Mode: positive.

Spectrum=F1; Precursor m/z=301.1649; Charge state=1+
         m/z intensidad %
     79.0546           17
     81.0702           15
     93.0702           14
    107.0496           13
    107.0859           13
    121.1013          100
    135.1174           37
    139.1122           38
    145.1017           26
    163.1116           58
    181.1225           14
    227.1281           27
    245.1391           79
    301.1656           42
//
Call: The ion is C15H25O6+. Retention 3.2 min.
Annotated peaks: m/z 301.1656 C15H25O6+ precursor; m/z 245.1391 C12H21O5+ loss of C3H4O; m/z 227.1281 C12H19O4+ loss of C3H6O2; m/z 181.1225 C11H17O2+; m/z 163.1116 C11H15O+; m/z 145.1017 C11H13+; m/z 139.1122 C9H15O+; m/z 135.1174 C10H15+; m/z 121.1013 C9H13+; m/z 107.0859 C8H11+; m/z 107.0496 C7H7O+; m/z 93.0702 C7H9+; m/z 81.0702 C6H9+; m/z 79.0546 C6H7+

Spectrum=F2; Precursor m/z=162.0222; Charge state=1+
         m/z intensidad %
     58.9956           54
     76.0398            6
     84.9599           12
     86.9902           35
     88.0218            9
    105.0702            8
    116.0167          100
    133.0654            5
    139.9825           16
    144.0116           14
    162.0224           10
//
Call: The ion is C5H8NO3S+. Class: Carboxylic acids and derivatives. Retention 2.2 min.
Annotated peaks: m/z 162.0224 C5H8NO3S+ precursor; m/z 144.0116 C5H6NO2S+ loss of H2O; m/z 116.0167 C4H6NOS+ loss of CH2O2; m/z 88.0218 C3H6NS+ loss of C2H2O3; m/z 86.9902 C3H3OS+ loss of C2H5NO2; m/z 76.0398 C2H6NO2+ loss of C3H2OS; m/z 58.9956 C2H3S+

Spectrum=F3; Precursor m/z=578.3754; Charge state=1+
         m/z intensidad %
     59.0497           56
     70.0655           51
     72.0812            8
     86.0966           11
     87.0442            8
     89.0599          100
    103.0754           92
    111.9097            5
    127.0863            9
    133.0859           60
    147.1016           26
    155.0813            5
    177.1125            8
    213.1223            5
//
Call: The ion is C25H56NO13+. Class: Organooxygen compounds. Retention 3.2 min.
Annotated peaks: m/z 177.1125 C8H17O4+; m/z 147.1016 C7H15O3+; m/z 133.0859 C6H13O3+; m/z 103.0754 C5H11O2+; m/z 89.0599 C4H9O2+; m/z 87.0442 C4H7O2+; m/z 59.0497 C3H7O+

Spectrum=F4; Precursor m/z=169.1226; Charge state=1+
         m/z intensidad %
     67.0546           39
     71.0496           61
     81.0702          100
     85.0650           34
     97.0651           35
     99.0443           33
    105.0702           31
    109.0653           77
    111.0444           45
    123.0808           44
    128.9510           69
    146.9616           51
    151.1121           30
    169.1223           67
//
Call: The ion is C10H17O2+. Retention 2.3 min.
Annotated peaks: m/z 169.1223 C10H17O2+ precursor; m/z 151.1121 C10H15O+ loss of H2O; m/z 123.0808 C8H11O+ loss of C2H6O; m/z 111.0444 C6H7O2+ loss of C4H10; m/z 109.0653 C7H9O+ loss of C3H8O; m/z 105.0702 C8H9+ loss of C2H8O2; m/z 99.0443 C5H7O2+ loss of C5H10; m/z 97.0651 C6H9O+ loss of C4H8O; m/z 85.0650 C5H9O+ loss of C5H8O; m/z 81.0702 C6H9+ loss of C4H8O2; m/z 71.0496 C4H7O+ loss of C6H10O; m/z 67.0546 C5H7+

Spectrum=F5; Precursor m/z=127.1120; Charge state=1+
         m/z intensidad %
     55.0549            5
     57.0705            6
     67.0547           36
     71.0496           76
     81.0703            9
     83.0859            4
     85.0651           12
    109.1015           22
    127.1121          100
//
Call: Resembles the [M+H]+ spectrum of Linalool (C=CC(C)(O)CCC=C(C)C, m/z 155.1430); the precursor differs by -C2H4. So [M+H]+ of C8H14O. The scaffold is a hypothesis. Retention 2.6 min.
Annotated peaks: m/z 127.1121 C8H15O+ precursor; m/z 109.1015 C8H13+ loss of H2O; m/z 85.0651 C5H9O+ loss of C3H6; m/z 83.0859 C6H11+ loss of C2H4O; m/z 81.0703 C6H9+ loss of C2H6O; m/z 71.0496 C4H7O+ loss of C4H8; m/z 67.0547 C5H7+ loss of C3H8O; m/z 57.0705 C4H9+ loss of C4H6O; m/z 55.0549 C4H7+ loss of C4H8O

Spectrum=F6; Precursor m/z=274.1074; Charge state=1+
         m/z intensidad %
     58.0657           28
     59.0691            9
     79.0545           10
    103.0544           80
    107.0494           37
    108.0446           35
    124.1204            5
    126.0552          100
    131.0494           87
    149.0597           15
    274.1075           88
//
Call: The ion is C15H16NO4+. Retention 2.2 min.
Annotated peaks: m/z 274.1075 C15H16NO4+ precursor; m/z 149.0597 C9H9O2+; m/z 131.0494 C9H7O+; m/z 126.0552 C6H8NO2+; m/z 108.0446 C6H6NO+; m/z 107.0494 C7H7O+; m/z 103.0544 C8H7+; m/z 79.0545 C6H7+; m/z 58.0657 C3H8N+
Possible structures for C15H15NO4 [M+H]+ (probability): Cc1cc(O)cc(=O)n1C(Cc1ccccc1)C(=O)O: 15%; Cc1c(O)c(=O)ccn1C(Cc1ccccc1)C(=O)O: 15%; none of these: 70%

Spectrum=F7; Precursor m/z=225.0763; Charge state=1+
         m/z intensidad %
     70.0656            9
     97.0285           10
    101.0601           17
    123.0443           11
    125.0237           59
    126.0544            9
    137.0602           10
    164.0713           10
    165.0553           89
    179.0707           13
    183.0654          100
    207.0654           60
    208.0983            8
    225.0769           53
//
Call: Ion C11H13O5+, likely [M+H]+ of C11H12O5; structure open. Retention 1.4 min.
Annotated peaks: m/z 225.0769 C11H13O5+ precursor; m/z 207.0654 C11H11O4+ loss of H2O; m/z 183.0654 C9H11O4+ loss of C2H2O; m/z 179.0707 C10H11O3+ loss of CH2O2; m/z 165.0553 C9H9O3+ loss of C2H4O2; m/z 137.0602 C8H9O2+ loss of C3H4O3; m/z 125.0237 C6H5O3+; m/z 123.0443 C7H7O2+; m/z 101.0601 C5H9O2+; m/z 97.0285 C5H5O2+

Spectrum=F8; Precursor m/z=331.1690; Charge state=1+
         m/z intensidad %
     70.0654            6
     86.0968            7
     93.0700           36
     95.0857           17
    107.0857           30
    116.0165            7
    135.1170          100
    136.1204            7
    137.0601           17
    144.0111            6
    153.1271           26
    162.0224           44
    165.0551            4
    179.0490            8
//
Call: The ion is C15H27N2O4S+. Class: Carboxylic acids and derivatives. Retention 2.3 min.
Annotated peaks: m/z 165.0551 C9H9O3+; m/z 162.0224 C5H8NO3S+; m/z 153.1271 C10H17O+; m/z 144.0111 C5H6NO2S+; m/z 137.0601 C8H9O2+; m/z 135.1170 C10H15+; m/z 116.0165 C4H6NOS+; m/z 107.0857 C8H11+; m/z 95.0857 C7H11+; m/z 93.0700 C7H9+; m/z 86.0968 C5H12N+; m/z 70.0654 C4H8N+

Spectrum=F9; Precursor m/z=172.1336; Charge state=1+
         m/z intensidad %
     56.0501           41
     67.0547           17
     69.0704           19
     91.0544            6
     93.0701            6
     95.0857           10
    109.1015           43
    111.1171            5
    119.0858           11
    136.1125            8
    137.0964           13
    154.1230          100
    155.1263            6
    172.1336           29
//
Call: Ion C9H18NO2+, likely [M+H]+ of C9H17NO2; structure open. Retention 2.6 min.
Annotated peaks: m/z 172.1336 C9H18NO2+ precursor; m/z 154.1230 C9H16NO+ loss of H2O; m/z 137.0964 C9H13O+ loss of H2O + NH3; m/z 136.1125 C9H14N+ loss of 2 H2O; m/z 119.0858 C9H11+ loss of 2 H2O + NH3; m/z 111.1171 C8H15+ loss of CH3NO2; m/z 109.1015 C8H13+ loss of CH5NO2; m/z 95.0857 C7H11+ loss of C2H7NO2; m/z 93.0701 C7H9+ loss of C2H9NO2; m/z 91.0544 C7H7+ loss of C2H11NO2; m/z 69.0704 C5H9+; m/z 67.0547 C5H7+; m/z 56.0501 C3H6N+

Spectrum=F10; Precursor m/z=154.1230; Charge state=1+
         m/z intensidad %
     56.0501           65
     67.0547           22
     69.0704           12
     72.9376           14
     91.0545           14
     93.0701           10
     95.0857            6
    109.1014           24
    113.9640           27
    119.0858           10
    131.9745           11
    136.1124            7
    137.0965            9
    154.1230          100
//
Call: The ion is C9H16NO+. Possibly an in-source product of F9. Retention 2.6 min.
Annotated peaks: m/z 154.1230 C9H16NO+ precursor; m/z 137.0965 C9H13O+ loss of NH3; m/z 136.1124 C9H14N+ loss of H2O; m/z 119.0858 C9H11+ loss of H2O + NH3; m/z 109.1014 C8H13+ loss of CH3NO; m/z 95.0857 C7H11+ loss of C2H5NO; m/z 93.0701 C7H9+ loss of C2H7NO; m/z 91.0545 C7H7+ loss of C2H9NO; m/z 69.0704 C5H9+ loss of C4H7NO; m/z 67.0547 C5H7+ loss of C4H9NO; m/z 56.0501 C3H6N+ loss of C6H10O

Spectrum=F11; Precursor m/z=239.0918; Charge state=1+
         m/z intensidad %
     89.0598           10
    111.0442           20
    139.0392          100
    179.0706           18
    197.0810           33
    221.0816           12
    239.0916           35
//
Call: Ion C12H15O5+, likely [M+H]+ of C12H14O5; structure open. Retention 2.4 min.
Annotated peaks: m/z 239.0916 C12H15O5+ precursor; m/z 221.0816 C12H13O4+ loss of H2O; m/z 197.0810 C10H13O4+ loss of C2H2O; m/z 179.0706 C10H11O3+ loss of C2H4O2; m/z 139.0392 C7H7O3+; m/z 111.0442 C6H7O2+; m/z 89.0598 C4H9O2+

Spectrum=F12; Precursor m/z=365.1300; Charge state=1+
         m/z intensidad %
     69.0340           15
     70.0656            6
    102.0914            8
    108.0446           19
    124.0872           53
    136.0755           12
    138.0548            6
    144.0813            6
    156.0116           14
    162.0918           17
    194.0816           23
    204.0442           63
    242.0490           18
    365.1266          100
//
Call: Ion C16H21N4O4S+, likely [M+H]+ of C16H20N4O4S; structure open. Class: Benzene and substituted derivatives. Retention 2.9 min.
Annotated peaks: m/z 365.1266 C16H21N4O4S+ precursor; m/z 242.0490 C10H12NO4S+; m/z 194.0816 C10H12NO3+; m/z 162.0918 C10H12NO+; m/z 156.0116 C6H6NO2S+; m/z 144.0813 C10H10N+; m/z 138.0548 C7H8NO2+; m/z 136.0755 C8H10NO+; m/z 124.0872 C6H10N3+; m/z 108.0446 C6H6NO+; m/z 102.0914 C5H12NO+; m/z 70.0656 C4H8N+; m/z 69.0340 C4H5O+

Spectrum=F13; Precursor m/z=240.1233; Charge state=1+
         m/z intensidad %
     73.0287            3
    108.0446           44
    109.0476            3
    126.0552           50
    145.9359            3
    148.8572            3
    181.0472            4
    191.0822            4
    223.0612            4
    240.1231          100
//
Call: The ion is C12H18NO4+. Retention 1.3 min.
Annotated peaks: m/z 240.1231 C12H18NO4+ precursor; m/z 126.0552 C6H8NO2+; m/z 108.0446 C6H6NO+; m/z 73.0287 C3H5O2+

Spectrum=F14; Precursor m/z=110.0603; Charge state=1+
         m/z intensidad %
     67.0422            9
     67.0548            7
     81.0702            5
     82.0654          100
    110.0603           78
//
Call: The ion is C6H8NO+. Retention 2.2 min.
Annotated peaks: m/z 110.0603 C6H8NO+ precursor; m/z 82.0654 C5H8N+ loss of CO; m/z 67.0548 C5H7+ loss of HNCO

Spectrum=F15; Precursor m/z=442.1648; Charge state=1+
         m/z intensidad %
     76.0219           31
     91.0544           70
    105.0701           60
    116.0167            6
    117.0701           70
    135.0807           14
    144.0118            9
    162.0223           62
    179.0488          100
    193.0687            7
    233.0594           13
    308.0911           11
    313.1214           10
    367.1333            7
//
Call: Ion C19H28N3O7S+, likely [M+H]+ of C19H27N3O7S; structure open. Retention 2.4 min.
Annotated peaks: m/z 367.1333 C17H23N2O5S+ loss of C2H5NO2; m/z 313.1214 C14H21N2O4S+; m/z 308.0911 C10H18N3O6S+; m/z 193.0687 C11H13OS+; m/z 162.0223 C5H8NO3S+; m/z 144.0118 C5H6NO2S+; m/z 135.0807 C9H11O+; m/z 117.0701 C9H9+; m/z 116.0167 C4H6NOS+; m/z 105.0701 C8H9+; m/z 91.0544 C7H7+; m/z 76.0219 C2H6NS+
Possible structures for C19H27N3O7S [M+H]+ (probability): NC(CCC(=O)NC(CSC(CCO)c1ccccc1)C(=O)NCC(=O)O)C(=O)O (in silico): 20%; none of these: 80%

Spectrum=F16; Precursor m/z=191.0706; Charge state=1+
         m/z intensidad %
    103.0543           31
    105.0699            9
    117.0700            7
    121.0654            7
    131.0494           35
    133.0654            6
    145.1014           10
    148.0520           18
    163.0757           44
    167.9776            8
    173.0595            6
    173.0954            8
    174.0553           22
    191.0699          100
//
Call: The ion is C11H11O3+. Retention 2.7 min.
Annotated peaks: m/z 191.0699 C11H11O3+ precursor; m/z 173.0595 C11H9O2+ loss of H2O; m/z 163.0757 C10H11O2+ loss of CO; m/z 148.0520 C9H8O2+•; m/z 133.0654 C9H9O+ loss of C2H2O2; m/z 131.0494 C9H7O+ loss of C2H4O2; m/z 121.0654 C8H9O+ loss of C3H2O2; m/z 117.0700 C9H9+ loss of C2H2O3; m/z 105.0699 C8H9+ loss of C3H2O3; m/z 103.0543 C8H7+ loss of C3H4O3

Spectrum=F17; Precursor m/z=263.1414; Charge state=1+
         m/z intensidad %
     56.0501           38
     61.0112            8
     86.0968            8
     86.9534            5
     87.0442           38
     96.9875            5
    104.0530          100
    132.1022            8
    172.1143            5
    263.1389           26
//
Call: Ion C11H23N2O3S+, likely [M+H]+ of C11H22N2O3S; structure open. Class: Carboxylic acids and derivatives. Retention 1.5 min.
Annotated peaks: m/z 132.1022 C6H14NO2+; m/z 104.0530 C4H10NS+; m/z 87.0442 C4H7O2+; m/z 86.0968 C5H12N+; m/z 61.0112 C2H5S+; m/z 56.0501 C3H6N+
Possible structures for C11H22N2O3S [M+H]+ (probability): methionylisoleucine, CCC(C)C(NC(=O)C(N)CCSC)C(=O)O: 30%; Met-Leu, CSCCC(N)C(=O)NC(CC(C)C)C(=O)O: 17%; none of these: 53%

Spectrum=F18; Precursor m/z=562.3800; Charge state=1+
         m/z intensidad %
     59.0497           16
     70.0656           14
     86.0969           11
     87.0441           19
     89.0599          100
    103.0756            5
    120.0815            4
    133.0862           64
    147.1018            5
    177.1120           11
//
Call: Ion C25H56NO12+, likely [M+NH4]+ of C25H52O12; structure open. Class: Organooxygen compounds. Retention 3.5 min.
Annotated peaks: m/z 177.1120 C8H17O4+; m/z 147.1018 C7H15O3+; m/z 133.0862 C6H13O3+; m/z 103.0756 C5H11O2+; m/z 89.0599 C4H9O2+; m/z 87.0441 C4H7O2+; m/z 59.0497 C3H7O+
Possible structures for C25H52O12 [M+NH4]+ (probability): CC(C)OCCOCCOCCOCCOCCOCCOCCOCCOCCOCCOCCO: 6%; CCOCCOCCOCCOCCOCCOCCOCCOCCOCCOCCOCCOC: 5%; CC(COCCOCCOCCOCCOCCO)OCC(C)OCC(C)OCCOCCOCCO (in silico): 4%; none of these: 85%

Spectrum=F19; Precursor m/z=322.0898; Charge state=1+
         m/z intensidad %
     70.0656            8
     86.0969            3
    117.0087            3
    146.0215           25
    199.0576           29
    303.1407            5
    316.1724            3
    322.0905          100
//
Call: Ion C13H17NNaO7+, likely [M+Na]+ of C13H17NO7; structure open. Retention 2.0 min.
Annotated peaks: m/z 322.0905 C13H17NNaO7+ precursor; m/z 199.0576 C7H12NaO5+; m/z 146.0215 C6H5NNaO2+; m/z 86.0969 C5H12N+; m/z 70.0656 C4H8N+
Possible structures for C13H17NO7 [M+Na]+ (probability): COC1C(O)C(O)C(O)C(O)C1OC(=O)c1cccnc1: 21%; COC1OC(COC(=O)c2ccccn2)C(O)C(O)C1O: 13%; COC1OC(COC(=O)c2cccnc2)C(O)C(O)C1O (in silico): 13%; none of these: 53%

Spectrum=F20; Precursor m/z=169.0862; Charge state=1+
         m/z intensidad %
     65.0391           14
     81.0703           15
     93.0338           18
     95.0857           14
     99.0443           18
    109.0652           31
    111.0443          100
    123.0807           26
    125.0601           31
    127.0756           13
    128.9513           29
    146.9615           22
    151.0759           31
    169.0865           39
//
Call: Ion C9H13O3+, likely [M+H]+ of C9H12O3; structure open. Retention 2.0 min.
Annotated peaks: m/z 169.0865 C9H13O3+ precursor; m/z 151.0759 C9H11O2+ loss of H2O; m/z 127.0756 C7H11O2+ loss of C2H2O; m/z 125.0601 C7H9O2+ loss of C2H4O; m/z 123.0807 C8H11O+ loss of CH2O2; m/z 111.0443 C6H7O2+ loss of C3H6O; m/z 109.0652 C7H9O+ loss of C2H4O2; m/z 99.0443 C5H7O2+ loss of C4H6O; m/z 95.0857 C7H11+ loss of C2H2O3; m/z 93.0338 C6H5O+ loss of C3H8O2; m/z 81.0703 C6H9+ loss of C3H4O3; m/z 65.0391 C5H5+

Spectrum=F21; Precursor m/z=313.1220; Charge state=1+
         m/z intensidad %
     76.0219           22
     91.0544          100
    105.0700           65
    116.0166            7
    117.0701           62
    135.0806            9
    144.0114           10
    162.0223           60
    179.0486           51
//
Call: Ion C14H21N2O4S+, likely [M+H]+ of C14H20N2O4S; structure open. Class: Carboxylic acids and derivatives. Retention 2.1 min.
Annotated peaks: m/z 162.0223 C5H8NO3S+; m/z 144.0114 C5H6NO2S+; m/z 135.0806 C9H11O+; m/z 117.0701 C9H9+; m/z 116.0166 C4H6NOS+; m/z 105.0700 C8H9+; m/z 91.0544 C7H7+; m/z 76.0219 C2H6NS+

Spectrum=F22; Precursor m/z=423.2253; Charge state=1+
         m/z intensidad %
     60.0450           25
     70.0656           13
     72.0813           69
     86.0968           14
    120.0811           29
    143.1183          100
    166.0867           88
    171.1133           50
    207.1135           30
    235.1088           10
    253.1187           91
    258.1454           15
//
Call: Ion C20H31N4O6+, likely [M+H]+ of C20H30N4O6; structure open. Class: Polypeptides. Retention 2.6 min.
Annotated peaks: m/z 258.1454 C11H20N3O4+; m/z 253.1187 C12H17N2O4+; m/z 235.1088 C12H15N2O3+; m/z 207.1135 C11H15N2O2+; m/z 171.1133 C8H15N2O2+; m/z 166.0867 C9H12NO2+; m/z 143.1183 C7H15N2O+; m/z 120.0811 C8H10N+; m/z 86.0968 C5H12N+; m/z 72.0813 C4H10N+; m/z 70.0656 C4H8N+; m/z 60.0450 C2H6NO+
Possible structures for C20H30N4O6 [M+H]+ (probability): CC(C)CC(NC(=O)CN)C(=O)NC(CO)C(=O)NC(Cc1ccccc1)C(=O)O (in silico): 12%; CCC(C)C(NC(=O)CN)C(=O)NC(CO)C(=O)NC(Cc1ccccc1)C(=O)O (in silico): 6%; none of these: 82%

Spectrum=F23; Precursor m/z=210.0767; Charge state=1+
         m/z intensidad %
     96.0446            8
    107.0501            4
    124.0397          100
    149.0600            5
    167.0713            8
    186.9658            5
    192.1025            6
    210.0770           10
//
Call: Ion C10H12NO4+, likely [M+H]+ of C10H11NO4; structure open. Retention 2.5 min.
Annotated peaks: m/z 210.0770 C10H12NO4+ precursor; m/z 167.0713 C9H11O3+ loss of HNCO; m/z 149.0600 C9H9O2+ loss of CH3NO2; m/z 124.0397 C6H6NO2+ loss of C4H6O2; m/z 107.0501 C7H7O+; m/z 96.0446 C5H6NO+

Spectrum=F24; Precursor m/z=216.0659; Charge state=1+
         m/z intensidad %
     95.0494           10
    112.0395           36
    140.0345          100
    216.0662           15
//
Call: Ion C12H10NO3+, likely [M+H]+ of C12H9NO3; structure open. Retention 2.9 min.
Annotated peaks: m/z 216.0662 C12H10NO3+ precursor; m/z 140.0345 C6H6NO3+ loss of C6H4; m/z 112.0395 C5H6NO2+; m/z 95.0494 C6H7O+

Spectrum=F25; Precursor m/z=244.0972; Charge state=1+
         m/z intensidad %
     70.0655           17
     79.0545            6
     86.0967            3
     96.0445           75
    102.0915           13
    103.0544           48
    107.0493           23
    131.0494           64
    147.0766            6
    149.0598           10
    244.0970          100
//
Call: The ion is C14H14NO3+. Class: Phenylpropanoic acids. Retention 2.2 min.
Annotated peaks: m/z 244.0970 C14H14NO3+ precursor; m/z 149.0598 C9H9O2+ loss of C5H5NO; m/z 131.0494 C9H7O+; m/z 107.0493 C7H7O+; m/z 103.0544 C8H7+; m/z 96.0445 C5H6NO+; m/z 79.0545 C6H7+; m/z 70.0655 C4H8N+
Possible structures for C14H14NO3 [M]+ (probability): 2-(3-hydroxypyridin-1-ium-1-yl)-3-phenylpropanoate, O=C(O)C(Cc1ccccc1)[n+]1cccc(O)c1: 30%; none of these: 70%

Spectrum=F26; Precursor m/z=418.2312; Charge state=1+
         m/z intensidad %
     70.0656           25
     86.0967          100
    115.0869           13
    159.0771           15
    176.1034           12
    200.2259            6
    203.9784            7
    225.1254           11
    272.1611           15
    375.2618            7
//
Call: Ion C17H32N5O7+, likely [M+H]+ of C17H31N5O7; structure open. Retention 1.4 min.
Annotated peaks: m/z 272.1611 C12H22N3O4+; m/z 176.1034 C6H14N3O3+; m/z 159.0771 C6H11N2O3+; m/z 115.0869 C5H11N2O+; m/z 86.0967 C5H12N+; m/z 70.0656 C4H8N+

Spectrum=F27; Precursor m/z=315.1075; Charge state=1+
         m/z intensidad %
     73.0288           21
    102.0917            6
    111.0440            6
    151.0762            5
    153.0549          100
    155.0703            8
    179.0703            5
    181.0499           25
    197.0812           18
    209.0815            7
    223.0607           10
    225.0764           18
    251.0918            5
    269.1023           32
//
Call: Ion C14H19O8+, likely [M+H]+ of C14H18O8; structure open. Retention 2.4 min.
Annotated peaks: m/z 269.1023 C13H17O6+ loss of CH2O2; m/z 251.0918 C13H15O5+ loss of CH2O2 + H2O; m/z 225.0764 C11H13O5+ loss of C3H6O3; m/z 223.0607 C11H11O5+ loss of C3H8O3; m/z 209.0815 C11H13O4+; m/z 197.0812 C10H13O4+; m/z 181.0499 C9H9O4+; m/z 179.0703 C10H11O3+; m/z 155.0703 C8H11O3+; m/z 153.0549 C8H9O3+; m/z 151.0762 C9H11O2+; m/z 111.0440 C6H7O2+; m/z 73.0288 C3H5O2+

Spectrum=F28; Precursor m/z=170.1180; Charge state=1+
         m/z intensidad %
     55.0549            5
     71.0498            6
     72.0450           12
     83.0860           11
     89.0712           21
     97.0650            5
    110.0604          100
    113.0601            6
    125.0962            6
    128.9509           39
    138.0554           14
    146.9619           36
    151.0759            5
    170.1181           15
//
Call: The ion is C9H16NO2+. Retention 2.6 min.
Annotated peaks: m/z 170.1181 C9H16NO2+ precursor; m/z 125.0962 C8H13O+ loss of CH3NO; m/z 113.0601 C6H9O2+ loss of C3H7N; m/z 110.0604 C6H8NO+ loss of C3H8O; m/z 97.0650 C6H9O+ loss of C3H7NO; m/z 83.0860 C6H11+ loss of C3H5NO2; m/z 72.0450 C3H6NO+ loss of C6H10O; m/z 71.0498 C4H7O+ loss of C5H9NO; m/z 55.0549 C4H7+

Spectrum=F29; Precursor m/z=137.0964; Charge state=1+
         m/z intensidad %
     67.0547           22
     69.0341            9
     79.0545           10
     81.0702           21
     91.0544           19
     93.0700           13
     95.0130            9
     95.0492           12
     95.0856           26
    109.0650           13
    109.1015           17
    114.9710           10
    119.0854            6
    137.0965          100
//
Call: The ion is C9H13O+. Retention 2.4 min.
Annotated peaks: m/z 137.0965 C9H13O+ precursor; m/z 119.0854 C9H11+ loss of H2O; m/z 109.1015 C8H13+ loss of CO; m/z 109.0650 C7H9O+ loss of C2H4; m/z 95.0856 C7H11+ loss of C2H2O; m/z 95.0492 C6H7O+ loss of C3H6; m/z 93.0700 C7H9+ loss of C2H4O; m/z 91.0544 C7H7+ loss of C2H6O; m/z 81.0702 C6H9+ loss of C3H4O; m/z 79.0545 C6H7+ loss of C3H6O; m/z 69.0341 C4H5O+ loss of C5H8; m/z 67.0547 C5H7+ loss of C4H6O

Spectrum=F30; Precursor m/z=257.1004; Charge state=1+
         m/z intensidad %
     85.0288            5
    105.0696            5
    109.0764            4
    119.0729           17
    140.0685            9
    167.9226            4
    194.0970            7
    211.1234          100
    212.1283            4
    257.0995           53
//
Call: Not annotated. Retention 2.2 min.

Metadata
Organism or sample type: Homo sapiens
Instrument: Q Exactive
Sample: time: 12:00 h; material: saliva; extract: 80% methanol
Project: SEED - Saliva Dataset
Keywords: saliva, human, SEED
